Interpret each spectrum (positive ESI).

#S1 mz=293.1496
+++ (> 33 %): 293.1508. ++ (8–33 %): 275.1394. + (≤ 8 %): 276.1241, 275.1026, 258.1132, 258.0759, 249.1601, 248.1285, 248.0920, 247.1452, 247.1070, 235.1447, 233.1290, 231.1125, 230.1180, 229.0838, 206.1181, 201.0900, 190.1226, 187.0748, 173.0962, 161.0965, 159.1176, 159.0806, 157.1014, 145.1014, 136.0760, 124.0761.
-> The ion is C15H21N2O4+. Elutes at 178 s.
Fragment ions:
  124.0761 C7H10NO+ (loss of C8H11NO3)
  136.0760 C8H10NO+ (loss of C7H11NO3)
  145.1014 C11H13+ (loss of C4H8N2O4)
  157.1014 C12H13+ (loss of C3H8N2O4)
  159.0806 C11H11O+ (loss of C4H10N2O3)
  159.1176 C12H15+ (loss of C3H6N2O4)
  161.0965 C11H13O+ (loss of C4H8N2O3)
  173.0962 C12H13O+ (loss of C3H8N2O3)
  187.0748 C12H11O2+ (loss of C3H10N2O2)
  190.1226 C12H16NO+ (loss of C3H5NO3)
  206.1181 C12H16NO2+ (loss of C3H5NO2)
  230.1180 C14H16NO2+ (loss of CH5NO2)
  231.1125 C13H15N2O2+ (loss of C2H6O2)
  233.1290 C13H17N2O2+ (loss of C2H4O2)
  235.1447 C13H19N2O2+ (loss of C2H2O2)
  247.1452 C14H19N2O2+ (loss of CH2O2)
  248.0920 C13H14NO4+ (loss of C2H7N)
  248.1285 C14H18NO3+ (loss of CH3NO)
  249.1601 C14H21N2O2+ (loss of CO2)
  258.1132 C15H16NO3+ (loss of H2O + NH3)
  275.1394 C15H19N2O3+ (loss of H2O)
  276.1241 C15H18NO4+ (loss of NH3)
  293.1508 C15H21N2O4+ (precursor)

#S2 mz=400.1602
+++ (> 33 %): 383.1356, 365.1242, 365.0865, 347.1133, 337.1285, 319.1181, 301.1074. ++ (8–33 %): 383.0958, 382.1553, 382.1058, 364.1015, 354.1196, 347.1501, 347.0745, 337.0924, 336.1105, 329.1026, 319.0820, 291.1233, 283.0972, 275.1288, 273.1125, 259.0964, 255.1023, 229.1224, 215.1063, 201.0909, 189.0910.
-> Ion C18H26NO9+, likely [M+NH4]+ of C18H22O9; structure open. Elutes at 180 s.
Fragment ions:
  189.0910 C12H13O2+
  201.0909 C13H13O2+ (loss of C5H13NO7)
  215.1063 C14H15O2+ (loss of C4H11NO7)
  229.1224 C15H17O2+ (loss of C3H9NO7)
  255.1023 C16H15O3+ (loss of C2H11NO6)
  259.0964 C15H15O4+ (loss of C3H11NO5)
  273.1125 C16H17O4+ (loss of C2H9NO5)
  275.1288 C16H19O4+ (loss of C2H7NO5)
  283.0972 C17H15O4+ (loss of CH11NO5)
  291.1233 C16H19O5+ (loss of C2H7NO4)
  301.1074 C17H17O5+ (loss of CH9NO4)
  319.0820 C16H15O7+ (loss of C2H11NO2)
  319.1181 C17H19O6+ (loss of CH7NO3)
  329.1026 C18H17O6+ (loss of H9NO3)
  337.0924 C16H17O8+ (loss of C2H9NO)
  337.1285 C17H21O7+ (loss of CH5NO2)
  347.1133 C18H19O7+ (loss of 2 H2O + NH3)
  354.1196 C16H20NO8+ (loss of C2H6O)
  365.1242 C18H21O8+ (loss of H2O + NH3)

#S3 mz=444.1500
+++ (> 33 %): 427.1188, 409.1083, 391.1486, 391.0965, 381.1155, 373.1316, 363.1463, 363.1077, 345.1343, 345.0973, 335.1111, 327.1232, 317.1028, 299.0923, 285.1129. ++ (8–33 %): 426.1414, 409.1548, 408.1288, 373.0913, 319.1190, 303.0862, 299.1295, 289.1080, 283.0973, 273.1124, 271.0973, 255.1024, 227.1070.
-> The ion is C19H26NO11+. Elutes at 182 s.
Fragment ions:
  227.1070 C15H15O2+
  255.1024 C16H15O3+ (loss of C3H11NO8)
  271.0973 C16H15O4+ (loss of C3H11NO7)
  273.1124 C16H17O4+ (loss of C3H9NO7)
  283.0973 C17H15O4+ (loss of C2H11NO7)
  285.1129 C17H17O4+ (loss of C2H9NO7)
  289.1080 C16H17O5+ (loss of C3H9NO6)
  299.0923 C17H15O5+ (loss of C2H11NO6)
  303.0862 C16H15O6+ (loss of C3H11NO5)
  317.1028 C17H17O6+ (loss of C2H9NO5)
  345.0973 C18H17O7+ (loss of CH9NO4)
  363.1077 C18H19O8+ (loss of CH7NO3)
  373.0913 C19H17O8+ (loss of H9NO3)
  391.1486 C16H25NO10+•
  408.1288 C19H22NO9+ (loss of 2 H2O)

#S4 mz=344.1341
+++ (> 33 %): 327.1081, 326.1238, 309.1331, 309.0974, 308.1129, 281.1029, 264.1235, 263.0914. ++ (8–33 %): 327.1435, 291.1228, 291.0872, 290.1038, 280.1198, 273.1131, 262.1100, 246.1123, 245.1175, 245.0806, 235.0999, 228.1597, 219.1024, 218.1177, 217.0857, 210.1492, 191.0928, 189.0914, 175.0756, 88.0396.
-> The ion is C15H22NO8+. Elutes at 182 s.
Fragment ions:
  88.0396 C3H6NO2+
  175.0756 C11H11O2+ (loss of C4H11NO6)
  189.0914 C12H13O2+ (loss of C3H9NO6)
  210.1492 C12H20NO2+ (loss of C3H2O6)
  217.0857 C13H13O3+ (loss of C2H9NO5)
  218.1177 C13H16NO2+ (loss of C2H6O6)
  219.1024 C13H15O3+ (loss of C2H7NO5)
  228.1597 C12H22NO3+ (loss of C3O5)
  245.0806 C14H13O4+ (loss of CH9NO4)
  246.1123 C14H16NO3+ (loss of CH6O5)
  263.0914 C14H15O5+ (loss of CH7NO3)
  264.1235 C14H18NO4+ (loss of CH4O4)
  281.1029 C14H17O6+ (loss of CH5NO2)
  291.0872 C15H15O6+ (loss of 2 H2O + NH3)
  308.1129 C15H18NO6+ (loss of 2 H2O)
  309.0974 C15H17O7+ (loss of H2O + NH3)
  326.1238 C15H20NO7+ (loss of H2O)
  327.1081 C15H19O8+ (loss of NH3)

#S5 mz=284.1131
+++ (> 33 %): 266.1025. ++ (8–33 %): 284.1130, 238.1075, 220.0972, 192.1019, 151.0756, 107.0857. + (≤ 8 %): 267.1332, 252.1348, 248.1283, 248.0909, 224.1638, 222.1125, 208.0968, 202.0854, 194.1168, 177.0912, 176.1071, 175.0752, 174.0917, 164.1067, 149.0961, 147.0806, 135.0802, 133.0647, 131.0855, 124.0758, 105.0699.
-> Ion C13H18NO6+, likely [M+H]+ of C13H17NO6; structure open. Elutes at 191 s.
Fragment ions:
  107.0857 C8H11+ (loss of C5H7NO6)
  133.0647 C9H9O+ (loss of C4H9NO5)
  151.0756 C9H11O2+ (loss of C4H7NO4)
  192.1019 C11H14NO2+ (loss of C2H4O4)
  220.0972 C12H14NO3+ (loss of CH2O2 + H2O)
  238.1075 C12H16NO4+ (loss of CH2O2)
  266.1025 C13H16NO5+ (loss of H2O)
  284.1130 C13H18NO6+ (precursor)

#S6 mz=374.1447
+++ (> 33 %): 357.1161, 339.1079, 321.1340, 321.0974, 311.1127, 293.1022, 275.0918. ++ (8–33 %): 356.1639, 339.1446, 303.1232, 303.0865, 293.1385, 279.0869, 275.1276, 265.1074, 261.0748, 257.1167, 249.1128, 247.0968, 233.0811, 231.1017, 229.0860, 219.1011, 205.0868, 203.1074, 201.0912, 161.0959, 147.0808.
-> Ion C16H24NO9+, likely [M+NH4]+ of C16H20O9; structure open. Elutes at 193 s.
Fragment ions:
  147.0808 C10H11O+
  161.0959 C11H13O+
  201.0912 C13H13O2+ (loss of C3H11NO7)
  203.1074 C13H15O2+ (loss of C3H9NO7)
  205.0868 C12H13O3+ (loss of C4H11NO6)
  219.1011 C13H15O3+ (loss of C3H9NO6)
  229.0860 C14H13O3+ (loss of C2H11NO6)
  231.1017 C14H15O3+ (loss of C2H9NO6)
  233.0811 C13H13O4+ (loss of C3H11NO5)
  247.0968 C14H15O4+ (loss of C2H9NO5)
  249.1128 C14H17O4+ (loss of C2H7NO5)
  265.1074 C14H17O5+ (loss of C2H7NO4)
  275.0918 C15H15O5+ (loss of CH9NO4)
  279.0869 C14H15O6+ (loss of C2H9NO3)
  293.1022 C15H17O6+ (loss of CH7NO3)
  303.0865 C16H15O6+ (loss of H9NO3)
  311.1127 C15H19O7+ (loss of CH5NO2)
  321.0974 C16H17O7+ (loss of 2 H2O + NH3)
  339.1079 C16H19O8+ (loss of H2O + NH3)

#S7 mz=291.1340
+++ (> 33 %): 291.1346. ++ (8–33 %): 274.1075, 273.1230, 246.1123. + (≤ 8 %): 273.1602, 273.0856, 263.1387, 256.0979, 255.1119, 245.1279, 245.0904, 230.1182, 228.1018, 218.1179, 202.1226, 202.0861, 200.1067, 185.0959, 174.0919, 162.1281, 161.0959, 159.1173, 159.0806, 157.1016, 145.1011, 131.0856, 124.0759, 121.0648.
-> The ion is C15H19N2O4+. Elutes at 199 s.
Fragment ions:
  121.0648 C8H9O+ (loss of C7H10N2O3)
  124.0759 C7H10NO+ (loss of C8H9NO3)
  131.0856 C10H11+ (loss of C5H8N2O4)
  145.1011 C11H13+ (loss of C4H6N2O4)
  157.1016 C12H13+ (loss of C3H6N2O4)
  159.0806 C11H11O+ (loss of C4H8N2O3)
  159.1173 C12H15+ (loss of C3H4N2O4)
  161.0959 C11H13O+ (loss of C4H6N2O3)
  162.1281 C11H16N+ (loss of C4H3NO4)
  174.0919 C11H12NO+ (loss of C4H7NO3)
  185.0959 C13H13O+ (loss of C2H6N2O3)
  200.1067 C13H14NO+ (loss of C2H5NO3)
  202.0861 C12H12NO2+ (loss of C3H7NO2)
  202.1226 C13H16NO+ (loss of C2H3NO3)
  218.1179 C13H16NO2+ (loss of C2H3NO2)
  228.1018 C14H14NO2+ (loss of CH5NO2)
  230.1182 C14H16NO2+ (loss of CH3NO2)
  245.1279 C14H17N2O2+ (loss of CH2O2)
  246.1123 C14H16NO3+ (loss of CH3NO)
  256.0979 C15H14NO3+ (loss of H2O + NH3)
  263.1387 C14H19N2O3+ (loss of CO)
  273.1230 C15H17N2O3+ (loss of H2O)
  274.1075 C15H16NO4+ (loss of NH3)
  291.1346 C15H19N2O4+ (precursor)

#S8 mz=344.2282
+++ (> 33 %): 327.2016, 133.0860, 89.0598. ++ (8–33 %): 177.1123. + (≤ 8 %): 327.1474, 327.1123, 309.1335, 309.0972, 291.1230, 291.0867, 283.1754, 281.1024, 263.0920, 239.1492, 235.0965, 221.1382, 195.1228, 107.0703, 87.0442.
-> heptaethylene glycol, OCCOCCOCCOCCOCCOCCOCCO; C14H30O8, [M+NH4]+. No standard was run. Elutes at 199 s.
Ranked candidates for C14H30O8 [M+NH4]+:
  heptaethylene glycol, OCCOCCOCCOCCOCCOCCOCCO, p=96%
  something else, p=4%
Fragment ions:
  89.0598 C4H9O2+
  133.0860 C6H13O3+
  177.1123 C8H17O4+ (loss of C6H17NO4)
  327.2016 C14H31O8+ (loss of NH3)

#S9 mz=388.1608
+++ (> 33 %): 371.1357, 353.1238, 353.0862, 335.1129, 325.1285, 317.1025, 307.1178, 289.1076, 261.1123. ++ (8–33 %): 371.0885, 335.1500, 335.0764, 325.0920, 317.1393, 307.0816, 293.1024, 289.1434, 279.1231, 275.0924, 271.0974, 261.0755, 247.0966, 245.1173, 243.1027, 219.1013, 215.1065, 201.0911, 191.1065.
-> Ion C17H26NO9+, likely [M+NH4]+ of C17H22O9; structure open. Class: Prenol lipids. Elutes at 203 s.
Fragment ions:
  191.1065 C12H15O2+ (loss of C5H11NO7)
  201.0911 C13H13O2+ (loss of C4H13NO7)
  215.1065 C14H15O2+ (loss of C3H11NO7)
  219.1013 C13H15O3+ (loss of C4H11NO6)
  243.1027 C15H15O3+ (loss of C2H11NO6)
  245.1173 C15H17O3+ (loss of C2H9NO6)
  247.0966 C14H15O4+ (loss of C3H11NO5)
  261.0755 C14H13O5+ (loss of C3H13NO4)
  261.1123 C15H17O4+ (loss of C2H9NO5)
  271.0974 C16H15O4+ (loss of CH11NO5)
  275.0924 C15H15O5+ (loss of C2H11NO4)
  279.1231 C15H19O5+ (loss of C2H7NO4)
  289.1076 C16H17O5+ (loss of CH9NO4)
  293.1024 C15H17O6+ (loss of C2H9NO3)
  307.0816 C15H15O7+ (loss of C2H11NO2)
  307.1178 C16H19O6+ (loss of CH7NO3)
  317.1025 C17H17O6+ (loss of H9NO3)
  325.0920 C15H17O8+ (loss of C2H9NO)
  325.1285 C16H21O7+ (loss of CH5NO2)
  335.1129 C17H19O7+ (loss of 2 H2O + NH3)
  353.1238 C17H21O8+ (loss of H2O + NH3)

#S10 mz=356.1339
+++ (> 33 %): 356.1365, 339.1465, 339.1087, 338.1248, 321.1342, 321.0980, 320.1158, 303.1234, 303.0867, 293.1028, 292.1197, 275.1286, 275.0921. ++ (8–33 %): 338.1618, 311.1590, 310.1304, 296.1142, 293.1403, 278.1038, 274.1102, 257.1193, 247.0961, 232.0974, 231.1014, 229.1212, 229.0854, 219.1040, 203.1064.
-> The ion is C16H22NO8+. Elutes at 206 s.
Fragment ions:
  203.1064 C13H15O2+ (loss of C3H7NO6)
  229.0854 C14H13O3+ (loss of C2H9NO5)
  231.1014 C14H15O3+ (loss of C2H7NO5)
  232.0974 C13H14NO3+ (loss of C3H8O5)
  247.0961 C14H15O4+ (loss of C2H7NO4)
  275.0921 C15H15O5+ (loss of CH7NO3)
  293.1028 C15H17O6+ (loss of CH5NO2)
  296.1142 C14H18NO6+ (loss of C2H4O2)
  303.0867 C16H15O6+ (loss of 2 H2O + NH3)
  321.0980 C16H17O7+ (loss of H2O + NH3)
  338.1248 C16H20NO7+ (loss of H2O)
  339.1087 C16H19O8+ (loss of NH3)
  356.1365 C16H22NO8+ (precursor)

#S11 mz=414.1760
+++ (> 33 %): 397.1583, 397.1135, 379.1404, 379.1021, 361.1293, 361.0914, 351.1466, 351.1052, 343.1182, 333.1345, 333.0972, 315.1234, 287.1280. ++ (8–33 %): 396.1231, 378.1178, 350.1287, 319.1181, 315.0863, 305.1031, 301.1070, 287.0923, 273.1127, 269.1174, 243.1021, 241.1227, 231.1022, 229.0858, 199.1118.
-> Ion C19H28NO9+, likely [M+NH4]+ of C19H24O9; structure open. Elutes at 207 s.
Fragment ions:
  199.1118 C14H15O+
  231.1022 C14H15O3+ (loss of C5H13NO6)
  241.1227 C16H17O2+ (loss of C3H11NO7)
  269.1174 C17H17O3+ (loss of C2H11NO6)
  273.1127 C16H17O4+ (loss of C3H11NO5)
  287.0923 C16H15O5+ (loss of C3H13NO4)
  287.1280 C17H19O4+ (loss of C2H9NO5)
  301.1070 C17H17O5+ (loss of C2H11NO4)
  305.1031 C16H17O6+ (loss of C3H11NO3)
  315.0863 C17H15O6+ (loss of C2H13NO3)
  315.1234 C18H19O5+ (loss of CH9NO4)
  319.1181 C17H19O6+ (loss of C2H9NO3)
  333.0972 C17H17O7+ (loss of C2H11NO2)
  333.1345 C18H21O6+ (loss of CH7NO3)
  343.1182 C19H19O6+ (loss of H9NO3)
  361.1293 C19H21O7+ (loss of 2 H2O + NH3)
  379.1404 C19H23O8+ (loss of H2O + NH3)

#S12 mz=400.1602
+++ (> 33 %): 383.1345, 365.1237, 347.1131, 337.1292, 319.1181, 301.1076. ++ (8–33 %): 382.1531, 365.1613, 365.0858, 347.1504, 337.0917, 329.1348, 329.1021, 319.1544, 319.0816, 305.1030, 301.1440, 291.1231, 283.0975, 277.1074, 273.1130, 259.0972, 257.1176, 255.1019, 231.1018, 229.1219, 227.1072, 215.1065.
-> The ion is C18H26NO9+. Elutes at 210 s.
Fragment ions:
  215.1065 C14H15O2+ (loss of C4H11NO7)
  227.1072 C15H15O2+ (loss of C3H11NO7)
  229.1219 C15H17O2+ (loss of C3H9NO7)
  231.1018 C14H15O3+ (loss of C4H11NO6)
  255.1019 C16H15O3+ (loss of C2H11NO6)
  257.1176 C16H17O3+ (loss of C2H9NO6)
  259.0972 C15H15O4+ (loss of C3H11NO5)
  273.1130 C16H17O4+ (loss of C2H9NO5)
  277.1074 C15H17O5+ (loss of C3H9NO4)
  283.0975 C17H15O4+ (loss of CH11NO5)
  291.1231 C16H19O5+ (loss of C2H7NO4)
  301.1076 C17H17O5+ (loss of CH9NO4)
  305.1030 C16H17O6+ (loss of C2H9NO3)
  319.0816 C16H15O7+ (loss of C2H11NO2)
  319.1181 C17H19O6+ (loss of CH7NO3)
  329.1021 C18H17O6+ (loss of H9NO3)
  337.0917 C16H17O8+ (loss of C2H9NO)
  337.1292 C17H21O7+ (loss of CH5NO2)
  347.1131 C18H19O7+ (loss of 2 H2O + NH3)
  365.1237 C18H21O8+ (loss of H2O + NH3)
  383.1345 C18H23O9+ (loss of NH3)

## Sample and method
Source given for the study: environmental samples
Mass spectrometer: Q Exactive
Method: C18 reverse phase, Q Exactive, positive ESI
Extract: solid phase extraction (PPL), methanol
Material: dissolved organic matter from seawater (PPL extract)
Study: Lab ETNP 2017 and 2018
Repository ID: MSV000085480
